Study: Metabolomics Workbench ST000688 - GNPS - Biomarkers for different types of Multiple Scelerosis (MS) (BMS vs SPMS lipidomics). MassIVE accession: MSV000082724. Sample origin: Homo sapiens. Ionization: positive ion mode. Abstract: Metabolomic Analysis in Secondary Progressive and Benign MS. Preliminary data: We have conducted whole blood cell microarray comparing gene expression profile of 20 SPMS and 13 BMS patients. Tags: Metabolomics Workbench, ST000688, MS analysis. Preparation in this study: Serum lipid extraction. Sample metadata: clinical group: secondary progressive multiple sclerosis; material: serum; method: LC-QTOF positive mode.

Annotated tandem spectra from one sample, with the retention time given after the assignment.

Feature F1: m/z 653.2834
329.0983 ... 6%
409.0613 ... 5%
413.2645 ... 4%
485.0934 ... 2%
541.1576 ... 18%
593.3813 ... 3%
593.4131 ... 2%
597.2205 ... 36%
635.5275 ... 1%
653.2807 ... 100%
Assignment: Ion C36H40F3N2O6+; neutral C36H39F3N2O6, RDBE 17; structure open. RT 3.77 min.
Peak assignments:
  485.0934: C24H16F3N2O6+
  541.1576: C28H24F3N2O6+
  597.2205: C32H32F3N2O6+
  653.2807: C36H40F3N2O6+ (precursor)

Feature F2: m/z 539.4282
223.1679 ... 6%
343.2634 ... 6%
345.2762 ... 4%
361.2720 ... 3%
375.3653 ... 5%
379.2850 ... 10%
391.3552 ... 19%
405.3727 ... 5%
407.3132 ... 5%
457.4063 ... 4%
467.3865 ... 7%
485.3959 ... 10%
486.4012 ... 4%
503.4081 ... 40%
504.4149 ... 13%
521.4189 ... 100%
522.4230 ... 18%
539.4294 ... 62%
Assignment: Likely formula C32H58O6 ([M+H]+, ion C32H59O6+). (p = 0.72). RT 1.53 min.
Peak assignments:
  223.1679: C14H23O2+
  379.2850: C23H39O4+
  391.3552: C26H47O2+
  405.3727: C27H49O2+
  407.3132: C25H43O4+
  457.4063: C31H53O2+
  467.3865: C32H51O2+
  485.3959: C32H53O3+
  503.4081: C32H55O4+
  504.4149: C32H56O4+•
  521.4189: C32H57O5+
  539.4294: C32H59O6+ (precursor)
Possible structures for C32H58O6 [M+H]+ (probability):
  13,20-dioxodotriacontanedioic acid, O=C(O)CCCCCCCCCCCC(=O)CCCCCCC(=O)CCCCCCCCCCCC(=O)O: 11%
  not listed: 89%

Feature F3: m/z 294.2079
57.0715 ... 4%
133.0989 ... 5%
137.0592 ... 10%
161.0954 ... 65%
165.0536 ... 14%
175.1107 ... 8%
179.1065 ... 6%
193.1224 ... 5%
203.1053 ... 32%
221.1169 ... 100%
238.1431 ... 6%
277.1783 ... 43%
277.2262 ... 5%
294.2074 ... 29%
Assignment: Ion formula C17H28NO3+; adduct and structure open. (p = 1.00). RT 0.90 min.
Peak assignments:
  137.0592: C8H9O2+
  161.0954: C11H13O+
  165.0536: C9H9O3+
  175.1107: C12H15O+
  179.1065: C11H15O2+
  193.1224: C12H17O2+
  221.1169: C13H17O3+
  238.1431: C13H20NO3+
  277.1783: C17H25O3+
  294.2074: C17H28NO3+ (precursor)

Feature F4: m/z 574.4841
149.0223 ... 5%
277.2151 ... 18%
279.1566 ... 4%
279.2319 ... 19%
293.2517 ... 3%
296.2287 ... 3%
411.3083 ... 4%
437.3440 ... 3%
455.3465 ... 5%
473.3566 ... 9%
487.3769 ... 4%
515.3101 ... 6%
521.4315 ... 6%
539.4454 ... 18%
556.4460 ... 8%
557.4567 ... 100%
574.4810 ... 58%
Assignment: Ion formula C36H64NO4+; adduct and structure open. (p = 0.99). RT 3.57 min.
Peak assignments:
  149.0223: C8H5O3+
  277.2151: C18H29O2+
  279.1566: C16H23O4+
  279.2319: C18H31O2+
  487.3769: C31H51O4+
  521.4315: C36H57O2+
  539.4454: C36H59O3+
  557.4567: C36H61O4+
  574.4810: C36H64NO4+ (precursor)

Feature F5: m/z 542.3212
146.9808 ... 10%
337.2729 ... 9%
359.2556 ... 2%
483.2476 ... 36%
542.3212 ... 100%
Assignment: Likely formula C26H50NO7P ([M+Na]+, ion C26H50NNaO7P+). (p = 0.96). RT 1.20 min.
Peak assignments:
  146.9808: C2H5NaO4P+
  483.2476: C23H41NaO7P+
  542.3212: C26H50NNaO7P+ (precursor)

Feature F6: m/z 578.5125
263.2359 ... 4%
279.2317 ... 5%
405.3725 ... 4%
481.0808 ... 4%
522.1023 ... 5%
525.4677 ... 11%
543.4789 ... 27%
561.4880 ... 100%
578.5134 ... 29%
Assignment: Likely formula C36H64O4 ([M+NH4]+, ion C36H68NO4+). Likely class: Fatty Acyls. (p = 0.85). RT 4.58 min.
Peak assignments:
  263.2359: C18H31O+
  279.2317: C18H31O2+
  525.4677: C36H61O2+
  543.4789: C36H63O3+
  561.4880: C36H65O4+
  578.5134: C36H68NO4+ (precursor)
Possible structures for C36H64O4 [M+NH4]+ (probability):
  CCCCCCC1C=CC(CCCCCCCC(=O)O)C(C=CCCCCCCCC(=O)O)C1CCCCCC: 30%
  CCCCCC=CCC1C(CCCCCC)C=CC(CCCCCCCC(=O)O)C1CCCCCCCC(=O)O: 13%
  CCCCCC1C=CC(CCCCCCCCC(=O)O)C(C=CCCCCCCCCC(=O)O)C1CCCCC: 9%
  not listed: 48%

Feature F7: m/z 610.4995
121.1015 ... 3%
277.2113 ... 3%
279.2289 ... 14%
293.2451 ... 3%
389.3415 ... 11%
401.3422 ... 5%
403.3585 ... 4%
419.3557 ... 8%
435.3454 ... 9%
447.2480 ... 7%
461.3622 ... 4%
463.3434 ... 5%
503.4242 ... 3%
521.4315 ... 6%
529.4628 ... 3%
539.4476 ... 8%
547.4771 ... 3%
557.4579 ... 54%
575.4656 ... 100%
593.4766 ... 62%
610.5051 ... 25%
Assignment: Likely formula C36H64O6 ([M+NH4]+, ion C36H68NO6+). (p = 0.97). RT 1.94 min.
Peak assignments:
  389.3415: C26H45O2+
  435.3454: C27H47O4+
  521.4315: C36H57O2+
  539.4476: C36H59O3+
  557.4579: C36H61O4+
  575.4656: C36H63O5+
  593.4766: C36H65O6+
  610.5051: C36H68NO6+ (precursor)

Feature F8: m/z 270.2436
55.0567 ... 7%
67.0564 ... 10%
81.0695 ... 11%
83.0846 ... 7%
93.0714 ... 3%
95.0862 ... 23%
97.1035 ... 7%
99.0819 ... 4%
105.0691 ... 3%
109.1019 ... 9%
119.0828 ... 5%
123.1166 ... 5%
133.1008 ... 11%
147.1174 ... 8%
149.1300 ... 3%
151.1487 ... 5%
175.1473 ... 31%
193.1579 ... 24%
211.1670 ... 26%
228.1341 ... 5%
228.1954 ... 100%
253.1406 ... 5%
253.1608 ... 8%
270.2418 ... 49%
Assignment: Ion formula C16H32NO2+; adduct and structure open. (p = 0.98). RT 3.34 min.
Peak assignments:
  81.0695: C6H9+
  83.0846: C6H11+
  95.0862: C7H11+
  109.1019: C8H13+
  123.1166: C9H15+
  133.1008: C10H13+
  147.1174: C11H15+
  151.1487: C11H19+
  175.1473: C13H19+
  193.1579: C13H21O+
  228.1954: C13H26NO2+
  270.2418: C16H32NO2+ (precursor)

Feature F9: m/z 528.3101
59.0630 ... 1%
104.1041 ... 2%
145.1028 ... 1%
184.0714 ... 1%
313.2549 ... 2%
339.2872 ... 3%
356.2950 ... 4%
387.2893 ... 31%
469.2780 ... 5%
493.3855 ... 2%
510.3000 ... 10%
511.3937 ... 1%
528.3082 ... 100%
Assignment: [M+H]+ of LPE 22:5, C27H46NO7P (rule-based lipid annotation). RT 1.59 min.
Peak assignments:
  339.2872: C21H39O3+
  356.2950: C24H38NO+
  387.2893: C25H39O3+
  510.3000: C27H45NO6P+
  528.3082: C27H47NO7P+ (precursor)

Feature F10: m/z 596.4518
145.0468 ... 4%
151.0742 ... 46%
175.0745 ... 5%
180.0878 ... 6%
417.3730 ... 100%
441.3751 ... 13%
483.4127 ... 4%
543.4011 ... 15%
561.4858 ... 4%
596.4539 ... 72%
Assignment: Likely formula C34H58O7 ([M+NH4]+, ion C34H62NO7+). Likely class: Prenol lipids. (p = 0.97). RT 4.73 min.
Peak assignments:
  151.0742: C9H11O2+
  175.0745: C11H11O2+
  417.3730: C28H49O2+
  543.4011: C34H55O5+
  596.4539: C34H62NO7+ (precursor)
Possible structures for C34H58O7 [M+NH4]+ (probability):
  Cc1c(OC2OC(CO)C(O)C(O)C2O)cc2c(c1C)OC(C)(CCCC(C)CCCC(C)CCCC(C)C)CC2 (in silico): 8%
  Cc1c(C)c2c(c(C3OC(CO)C(O)C(O)C3O)c1O)CCC(C)(CCCC(C)CCCC(C)CCCC(C)C)O2: 5%
  not listed: 87%

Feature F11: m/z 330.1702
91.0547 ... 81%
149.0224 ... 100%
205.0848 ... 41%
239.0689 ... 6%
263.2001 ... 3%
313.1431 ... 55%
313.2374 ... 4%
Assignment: [M+NH4]+ of C19H20O4: Benzyl butyl phthalate, CCCCOC(=O)c1ccccc1C(=O)OCc1ccccc1, or an isomer much like it. (p = 0.99). RT 1.07 min.
Peak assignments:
  91.0547: C7H7+
  149.0224: C8H5O3+
  205.0848: C12H13O3+
  313.1431: C19H21O4+
Possible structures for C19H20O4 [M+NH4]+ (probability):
  Benzyl butyl phthalate, CCCCOC(=O)c1ccccc1C(=O)OCc1ccccc1: 99%
  not listed: 1%

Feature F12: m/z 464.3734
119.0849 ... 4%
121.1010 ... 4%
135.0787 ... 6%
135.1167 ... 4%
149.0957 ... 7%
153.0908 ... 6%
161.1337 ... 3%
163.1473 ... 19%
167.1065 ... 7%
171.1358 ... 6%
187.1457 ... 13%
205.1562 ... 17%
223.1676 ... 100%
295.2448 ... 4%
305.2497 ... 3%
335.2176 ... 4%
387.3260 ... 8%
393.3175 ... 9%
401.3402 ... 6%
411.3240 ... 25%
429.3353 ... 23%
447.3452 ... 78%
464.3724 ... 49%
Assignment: Tentative composition C28H50NO4+. (p = 0.81). RT 1.57 min.
Peak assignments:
  121.1010: C9H13+
  149.0957: C10H13O+
  153.0908: C9H13O2+
  163.1473: C12H19+
  167.1065: C10H15O2+
  223.1676: C14H23O2+
  387.3260: C26H43O2+
  401.3402: C27H45O2+
  411.3240: C28H43O2+
  429.3353: C28H45O3+
  447.3452: C28H47O4+
  464.3724: C28H50NO4+ (precursor)

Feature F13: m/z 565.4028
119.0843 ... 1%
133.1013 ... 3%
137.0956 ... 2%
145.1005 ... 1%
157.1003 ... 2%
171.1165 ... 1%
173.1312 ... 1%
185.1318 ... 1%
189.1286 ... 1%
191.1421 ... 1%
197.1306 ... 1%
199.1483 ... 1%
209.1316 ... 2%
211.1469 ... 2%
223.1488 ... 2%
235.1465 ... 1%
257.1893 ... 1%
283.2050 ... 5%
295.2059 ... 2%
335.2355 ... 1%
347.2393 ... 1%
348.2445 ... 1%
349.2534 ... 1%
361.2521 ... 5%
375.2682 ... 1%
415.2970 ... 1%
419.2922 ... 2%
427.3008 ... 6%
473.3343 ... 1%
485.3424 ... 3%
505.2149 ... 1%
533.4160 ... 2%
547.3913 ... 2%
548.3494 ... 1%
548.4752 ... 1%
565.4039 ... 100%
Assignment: Ion formula C40H53O2+; adduct and structure open. Likely class: Prenol lipids. (p = 0.96). RT 4.41 min.
Peak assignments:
  119.0843: C9H11+
  133.1013: C10H13+
  137.0956: C9H13O+
  145.1005: C11H13+
  157.1003: C12H13+
  171.1165: C13H15+
  173.1312: C13H17+
  185.1318: C14H17+
  191.1421: C13H19O+
  197.1306: C15H17+
  199.1483: C15H19+
  209.1316: C16H17+
  211.1469: C16H19+
  223.1488: C17H19+
  235.1465: C18H19+
  257.1893: C18H25O+
  283.2050: C20H27O+
  295.2059: C21H27O+
  335.2355: C24H31O+
  348.2445: C25H32O+•
  349.2534: C25H33O+
  361.2521: C26H33O+
  375.2682: C27H35O+
  415.2970: C30H39O+
  419.2922: C29H39O2+
  427.3008: C31H39O+
  485.3424: C34H45O2+
  547.3913: C40H51O+
  565.4039: C40H53O2+ (precursor)

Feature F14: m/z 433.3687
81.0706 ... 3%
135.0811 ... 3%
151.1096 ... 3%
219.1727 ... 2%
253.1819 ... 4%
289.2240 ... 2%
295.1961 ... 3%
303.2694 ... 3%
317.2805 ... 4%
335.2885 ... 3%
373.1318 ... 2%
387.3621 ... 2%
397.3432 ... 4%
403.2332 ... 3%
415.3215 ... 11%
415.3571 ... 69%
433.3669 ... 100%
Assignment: Ion formula C28H49O3+; adduct and structure open. (p = 0.98). RT 1.49 min.
Peak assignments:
  81.0706: C6H9+
  135.0811: C9H11O+
  303.2694: C21H35O+
  397.3432: C28H45O+
  415.3571: C28H47O2+
  433.3669: C28H49O3+ (precursor)
Possible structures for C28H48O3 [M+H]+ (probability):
  CCC1CC(=O)C(C)(CCC(=O)O)C2CCC3(C)C(C(C)CCCC(C)C)CCC3C12: 7%
  O=C(O)CCCCCCCCCCCCCCCCCCCCCc1ccc(O)cc1 (in silico): 5%
  12-hexa-1,3-dienoxydocosa-9,11-dienoic acid, CCC=CC=COC(=CC=CCCCCCCCC(=O)O)CCCCCCCCCC: 4%
  not listed: 84%

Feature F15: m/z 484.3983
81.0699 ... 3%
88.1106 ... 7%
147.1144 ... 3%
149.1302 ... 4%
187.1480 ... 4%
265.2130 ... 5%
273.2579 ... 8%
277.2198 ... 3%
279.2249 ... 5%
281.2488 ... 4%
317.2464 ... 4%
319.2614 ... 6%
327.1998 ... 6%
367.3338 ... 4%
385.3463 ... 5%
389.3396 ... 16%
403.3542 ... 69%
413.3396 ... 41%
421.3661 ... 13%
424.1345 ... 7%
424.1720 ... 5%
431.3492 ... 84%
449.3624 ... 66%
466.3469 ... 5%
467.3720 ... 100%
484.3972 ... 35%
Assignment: Tentative composition C28H54NO5+. This ion alone may not settle the call. (p = 0.63). RT 1.08 min.
Peak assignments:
  187.1480: C14H19+
  281.2488: C18H33O2+
  385.3463: C27H45O+
  389.3396: C26H45O2+
  403.3542: C27H47O2+
  413.3396: C28H45O2+
  421.3661: C27H49O3+
  431.3492: C28H47O3+
  449.3624: C28H49O4+
  467.3720: C28H51O5+
  484.3972: C28H54NO5+ (precursor)
